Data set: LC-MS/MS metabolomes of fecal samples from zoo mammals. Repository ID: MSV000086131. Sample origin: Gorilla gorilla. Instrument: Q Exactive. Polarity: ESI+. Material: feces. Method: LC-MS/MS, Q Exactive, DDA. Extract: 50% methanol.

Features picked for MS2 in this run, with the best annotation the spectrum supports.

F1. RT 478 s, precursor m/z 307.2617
* (69.070,28.8) "C5H9+"
* (81.070,62.6) "C6H9+"
* (83.085,65.5) "C6H11+"
* (95.085,100.0) "C7H11+"
* (107.085,27.8) "C8H11+"
* (109.101,44.2) "C8H13+ (C12H22O2 lost)"
* (121.101,29.1) "C9H13+ (C11H22O2 lost)"
* (135.117,25.1) "C10H15+ (C10H20O2 lost)"
* (289.252,26.7) "C20H33O+ (H2O lost)"
* (307.263,33.0) "C20H35O2+ precursor"
Assignment: The ion is C20H35O2+. (p = 1.00)

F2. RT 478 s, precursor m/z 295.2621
* (67.054,59.9) "C5H7+"
* (69.070,64.2) "C5H9+"
* (81.070,93.9) "C6H9+"
* (83.085,57.6) "C6H11+"
* (87.044,82.1) "C4H7O2+"
* (95.085,100.0) "C7H11+"
* (109.101,47.5) "C8H13+ (C11H22O2 lost)"
* (113.060,59.8) "C6H9O2+ (C13H26 lost)"
* (121.101,55.6) "C9H13+ (C10H22O2 lost)"
* (295.264,88.1) "C19H35O2+ precursor"
Assignment: The ion is C19H35O2+. (p = 0.99)

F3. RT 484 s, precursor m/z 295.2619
* (67.054,49.9) "C5H7+"
* (69.070,100.0) "C5H9+"
* (81.070,98.0) "C6H9+"
* (83.085,51.8) "C6H11+"
* (87.044,71.3) "C4H7O2+"
* (95.086,88.6) "C7H11+"
* (97.101,45.5) "C7H13+ (C12H22O2 lost)"
* (109.101,57.0) "C8H13+ (C11H22O2 lost)"
* (213.017,44.5)
* (295.263,86.1) "C19H35O2+ precursor"
Assignment: The ion is C19H35O2+. (p = 1.00)

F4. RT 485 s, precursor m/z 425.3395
* (95.085,30.9) "C7H11+"
* (109.101,25.9) "C8H13+"
* (119.086,18.7) "C9H11+"
* (121.101,25.0) "C9H13+"
* (149.132,22.8) "C11H17+"
* (175.148,19.2) "C13H19+"
* (177.164,56.1) "C13H21+"
* (189.164,100.0) "C14H21+"
* (191.179,19.3) "C14H23+"
* (203.179,69.9) "C15H23+"
Assignment: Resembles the [M+H-H2O]+ spectrum of Oleanolic acid (CC1(C)CCC2(C(=O)O)CCC3(C)C(=CCC4C5(C)CCC(O)C(C)(C)C5CCC43C)C2C1, m/z 439.3571); the precursor differs by -CH2. That gives C29H45O2+. The link is tentative.

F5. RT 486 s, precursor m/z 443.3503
* (81.070,5.8) "C6H9+"
* (95.086,12.5) "C7H11+"
* (107.085,5.9) "C8H11+"
* (109.101,8.4) "C8H13+"
* (121.102,9.4) "C9H13+"
* (149.133,17.7) "C11H17+"
* (175.148,6.3) "C13H19+"
* (177.164,100.0) "C13H21+"
* (189.164,22.5) "C14H21+"
* (203.179,21.7) "C15H23+"
Assignment: Likely formula C29H46O3 ([M+H]+, ion C29H47O3+). (p = 0.84)

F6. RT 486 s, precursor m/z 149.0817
* (67.029,50.7) "C3H3N2+ (C4H6N2 lost)"
* (107.061,13.2) "C6H7N2+ (CH2N2 lost)"
* (107.967,11.3)
* (108.056,22.4) "C5H6N3+ (C2H3N lost)"
* (108.068,14.7) "C6H8N2+•"
* (121.101,11.4)
* (122.071,19.4) "C6H8N3+ (HCN lost)"
* (123.964,25.8)
* (124.968,18.0)
* (149.082,100.0) "C7H9N4+ precursor"
Assignment: The ion is C7H9N4+. (p = 1.00)

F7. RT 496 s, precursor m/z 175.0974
* (93.045,4.0) "C5H5N2+ (C4H6N2 lost)"
* (107.060,8.0) "C6H7N2+ (C3H4N2 lost)"
* (132.081,9.2)
* (133.053,5.8)
* (133.063,7.6) "C7H7N3+•"
* (134.071,39.9) "C7H8N3+ (C2H3N lost)"
* (135.079,38.2) "C7H9N3+•"
* (148.088,15.5) "C8H10N3+ (HCN lost)"
* (152.071,8.8)
* (175.098,100.0) "C9H11N4+ precursor"
Assignment: The ion is C9H11N4+. (p = 1.00)

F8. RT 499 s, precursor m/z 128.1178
* (58.065,2.6)
* (59.061,6.3) "C2H7N2+ (C4H7N lost)"
* (68.050,2.3)
* (70.065,31.3) "C4H8N+ (C2H6N2 lost)"
* (83.060,2.2)
* (85.076,18.2) "C4H9N2+ (C2H5N lost)"
* (87.092,3.3)
* (88.076,16.0)
* (111.092,100.0) "C6H11N2+ (NH3 lost)"
* (128.118,19.2) "C6H14N3+ precursor"
Assignment: The ion is C6H14N3+. (p = 1.00).
Ranked candidates for C6H13N3 [M+H]+: 2-(2-methyl-4,5-dihydroimidazol-1-yl)ethanamine, CC1=NCCN1CCN 10%; none of these 90%
